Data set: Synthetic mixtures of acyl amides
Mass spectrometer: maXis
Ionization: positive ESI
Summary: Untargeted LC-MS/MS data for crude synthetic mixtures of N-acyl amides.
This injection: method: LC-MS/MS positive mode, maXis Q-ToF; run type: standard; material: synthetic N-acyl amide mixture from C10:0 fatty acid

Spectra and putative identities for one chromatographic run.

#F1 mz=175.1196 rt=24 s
84.083		7
88.076		5 [C4H10NO+ (C2H5N3O lost)]
97.078		6
98.060		8 [C5H8NO+ (CH7N3O lost)]
112.087		15 [C5H10N3+ (CH5NO2 lost)]
116.071		43 [C5H10NO2+ (CH5N3 lost)]
118.986		4
130.098		100 [C5H12N3O+ (CH3NO lost)]
131.100		7
141.068		4
158.092		19 [C6H12N3O2+ (NH3 lost)]
175.118		21 [C6H15N4O2+ (precursor)]
ID: Best structure, with high confidence: Arginine, NC(N)=NCCCC(N)C(=O)O (C6H14N4O2, [M+H]+). (p = 0.91).
Candidates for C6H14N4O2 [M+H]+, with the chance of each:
Arginine, NC(N)=NCCCC(N)C(=O)O 91%
something else 9%

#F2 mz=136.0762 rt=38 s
77.039		27 [C6H5+ (C2H5NO lost)]
91.055		100 [C7H7+ (CH3NO lost)]
93.071		8 [C7H9+ (HNCO lost)]
95.050		10 [C6H7O+ (C2H3N lost)]
102.042		5
103.055		31
105.045		31
106.048		5
107.049		35 [C7H7O+ (CH3N lost)]
108.055		7
121.041		6
121.065		27
136.076		5 [C8H10NO+ (precursor)]
ID: The ion is C8H10NO+. May be an in-source fragment. (p = 1.00)

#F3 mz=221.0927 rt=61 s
104.049		5
130.065		100 [C9H8N+ (C2H5NO3 lost)]
131.069		7
132.045		95 [C8H6NO+ (C3H7NO2 lost)]
133.048		9
157.077		29 [C10H9N2+ (CH2O2 + H2O lost)]
158.061		97 [C10H8NO+ (CH5NO2 lost)]
159.064		12
175.087		20 [C10H11N2O+ (CH2O2 lost)]
ID: Ion C11H13N2O3+, likely [M+H]+ of C11H12N2O3; structure open. (p = 0.99).
Candidates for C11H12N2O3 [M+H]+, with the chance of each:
Oxindolylalanine, NC(CC1C(=O)Nc2ccccc21)C(=O)O 39%
2-amino-3-(3-hydroxyindol-3-yl)propanoic acid, NC(CC1(O)C=Nc2ccccc21)C(=O)O 5%
2-(3-amino-2-oxo-3,4-dihydro-1H-quinolin-4-yl)acetic acid, NC1C(=O)Nc2ccccc2C1CC(=O)O 4%
NC1CC2(O)C(O)c3ccccc3N2C1=O (in silico) 3%
something else 49%

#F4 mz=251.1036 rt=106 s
88.040		8 [C3H6NO2+]
128.051		16
146.061		100 [C9H8NO+]
147.065		11
ID: The ion is C12H15N2O4+. (p = 0.98)

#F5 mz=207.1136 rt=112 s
118.065		13 [C8H8N+ (C3H7NO2 lost)]
128.050		23 [C9H6N+ (C2H9NO2 lost)]
143.072		5
146.061		100 [C9H8NO+ (C2H7NO lost)]
147.065		11
ID: The ion is C11H15N2O2+. (p = 0.98)

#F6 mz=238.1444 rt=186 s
93.071		7 [C7H9+]
103.054		12 [C8H7+]
120.081		100 [C8H10N+]
121.083		16
162.053		5
183.912		5
222.090		5
ID: Ion C13H20NO3+, likely [M+H]+ of C13H19NO3; structure open. Likely class: Carboxylic acids and derivatives. (p = 0.95)

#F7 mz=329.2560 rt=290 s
112.087		18 [C5H10N3+]
114.103		8 [C5H12N3+]
115.088		16 [C5H11N2O+]
116.071		39 [C5H10NO2+]
130.097		14 [C5H12N3O+]
141.068		5
155.143		10 [C10H19O+]
158.093		97 [C6H12N3O2+]
159.096		5
172.170		11 [C10H22NO+]
175.120		60 [C6H15N4O2+]
176.121		6
226.217		7 [C14H28NO+]
269.223		11 [C15H29N2O2+ (CH4N2O lost)]
270.207		48 [C15H28NO3+ (CH5N3 lost)]
271.211		9
312.230		28
313.231		6
329.255		100 [C16H33N4O3+ (precursor)]
ID: Neutral formula C16H32N4O3 ([M+H]+); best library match C10:0 N-Acyl Arginine, SMILES CCCCCCCCCC(=O)NC(CCCN=C(N)N)C(=O)O.

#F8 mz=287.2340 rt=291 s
85.102		4
95.086		9 [C7H11+]
98.060		4 [C5H8NO+]
115.087		23 [C5H11N2O+]
116.071		100 [C5H10NO2+]
117.075		6
133.098		10 [C5H13N2O2+]
155.144		6 [C10H19O+]
172.170		8 [C10H22NO+]
224.202		5 [C14H26NO+ (CH5NO2 lost)]
270.208		6 [C15H28NO3+ (NH3 lost)]
287.233		5 [C15H31N2O3+ (precursor)]
ID: The ion is C15H31N2O3+. (p = 1.00)

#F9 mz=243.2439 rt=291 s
81.070		4 [C6H9+]
85.101		6 [C6H13+]
95.086		10 [C7H11+]
155.144		42 [C10H19O+ (C4H12N2 lost)]
172.170		20 [C10H22NO+ (C4H9N lost)]
226.217		100 [C14H28NO+ (NH3 lost)]
227.221		13
243.244		5 [C14H31N2O+ (precursor)]
ID: The ion is C14H31N2O+. (p = 1.00)

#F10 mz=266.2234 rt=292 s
83.061		4 [C4H7N2+]
95.061		100 [C5H7N2+]
96.064		6
112.087		51 [C5H10N3+]
266.224		14 [C15H28N3O+ (precursor)]
ID: The ion is C15H28N3O+. Likely class: Fatty Acyls. (p = 1.00)

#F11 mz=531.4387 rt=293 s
95.061		10 [C5H7N2+]
112.087		15 [C5H10N3+]
266.223		100 [C15H28N3O+]
267.227		18
ID: The ion is C30H55N6O2+. (p = 0.92)

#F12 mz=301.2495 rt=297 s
84.081		100 [C5H10N+]
85.084		5
129.102		4 [C6H13N2O+]
130.086		50 [C6H12NO2+]
147.113		14 [C6H15N2O2+]
238.217		7 [C15H28NO+ (CH5NO2 lost)]
ID: C16H32N2O3, seen as [M+H]+. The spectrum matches Lys-C10:0, C(CN)CCC(NC(=O)CCCCCCCCC)C(=O)O (MSI level 2). Regioisomers cannot be ruled out by MS2.

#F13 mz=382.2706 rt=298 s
110.071		100 [C5H8N3+]
111.073		6
156.078		37 [C6H10N3O2+]
228.136		21
264.207		8 [C15H26N3O+]
382.269		7 [C20H36N3O4+ (precursor)]
ID: Ion C20H36N3O4+, likely [M+H]+ of C20H35N3O4; structure open. Likely class: Carboxylic acids and derivatives. (p = 0.97)

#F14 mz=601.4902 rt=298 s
84.081		19 [C5H10N+]
130.086		6 [C6H12NO2+]
147.113		11 [C6H15N2O2+]
238.217		34 [C15H28NO+]
255.246		5
301.249		100 [C16H33N2O3+]
302.251		17
ID: Best ion formula, uncertain: C32H65N4O6+. (p = 0.72)

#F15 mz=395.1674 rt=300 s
120.011		18 [C3H6NO2S+]
120.996		12
122.027		31 [C3H8NO2S+]
151.984		40 [C3H6NO2S2+]
153.999		4 [C3H8NO2S2+]
155.144		12
178.000		5 [C5H8NO2S2+]
180.175		11
195.026		6
228.143		8 [C12H22NOS+]
241.032		24 [C6H13N2O4S2+]
274.148		100 [C13H24NO3S+]
275.151		16
276.159		7
ID: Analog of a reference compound (CCCCCC(C)NC(CSSCC(N)C(=O)O)C(=O)O); mass difference +56.0262, +C3H4O. Likely C16H30N2O5S2, observed as [M+H]+. The link is tentative.

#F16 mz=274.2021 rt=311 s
81.071		5 [C6H9+]
84.043		11
85.101		8 [C6H13+]
95.086		15 [C7H11+]
102.055		100 [C4H8NO2+]
120.066		88 [C4H10NO3+]
121.067		6
256.191		6 [C14H26NO3+ (H2O lost)]
ID: Ion C14H28NO4+, likely [M+H]+ of C14H27NO4; structure open. (p = 0.99)

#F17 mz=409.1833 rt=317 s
88.041		7
120.011		6 [C3H6NO2S+]
122.028		6 [C3H8NO2S+]
134.027		11 [C4H8NO2S+]
135.011		51 [C4H7O3S+]
136.043		22 [C4H10NO2S+]
151.984		18 [C3H6NO2S2+]
155.143		11 [C10H19O+]
165.998		6
178.001		5
255.047		14 [C7H15N2O4S2+]
274.148		12 [C13H24NO3S+]
288.163		100 [C14H26NO3S+]
289.167		23
290.178		8
ID: Ion C17H33N2O5S2+, likely [M+H]+ of C17H32N2O5S2; structure open. (p = 0.93).
Candidates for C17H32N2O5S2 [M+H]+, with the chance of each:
CCCCCCCCCC(=O)NC(CSSCC(N)C(=O)O)C(=O)OC (in silico) 19%
CCCCCCCCCCC(=O)NC(CSSCC(N)C(=O)O)C(=O)O 9%
something else 72%

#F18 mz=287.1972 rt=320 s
81.070		9 [C6H9+]
85.101		16 [C6H13+]
87.056		65 [C3H7N2O+]
88.039		29 [C3H6NO2+]
95.085		24 [C7H11+]
98.023		10 [C4H4NO2+]
99.008		15 [C4H3O3+]
102.092		8 [C5H12NO+]
116.034		36 [C4H6NO3+]
133.061		100 [C4H9N2O3+]
134.064		6
137.132		6
155.143		24 [C10H19O+]
172.169		67 [C10H22NO+]
173.173		8
270.172		7 [C14H24NO4+ (NH3 lost)]
ID: Ion C14H27N2O4+, likely [M+H]+ of C14H26N2O4; structure open. (p = 0.94).
Candidates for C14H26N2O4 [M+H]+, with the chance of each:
Asn-C10:0, CCCCCCCCCC(=O)NC(CC(N)=O)C(=O)O (in silico) 11%
2-amino-4-(decanoylamino)-4-oxobutanoic acid, CCCCCCCCCC(=O)NC(=O)CC(N)C(=O)O 3%
something else 86%

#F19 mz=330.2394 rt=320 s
85.102		5 [C6H13+]
95.086		7 [C7H11+]
113.071		48 [C5H9N2O+]
114.055		10 [C5H8NO2+]
115.086		8 [C5H11N2O+]
155.143		14 [C10H19O+]
159.077		100 [C6H11N2O3+]
160.080		5
172.170		5 [C10H22NO+]
ID: Level 2: C16H31N3O4 | [M+H]+ | CCCCCCCCCC(=O)NC(CCCNC(N)=O)C(=O)O A positional isomer or stereoisomer could give the same spectrum.

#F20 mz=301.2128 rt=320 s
83.061		6 [C4H7N2+]
84.045		31 [C4H6NO+]
129.066		12 [C5H9N2O2+]
130.050		100 [C5H8NO3+]
131.053		7
147.077		15 [C5H11N2O3+]
172.170		14 [C10H22NO+]
ID: [M+H]+, C15H28N2O4, OC(=O)C(CCC(N)=O)NC(=O)CCCCCCCCC, Gln-C10:0 [level 2]
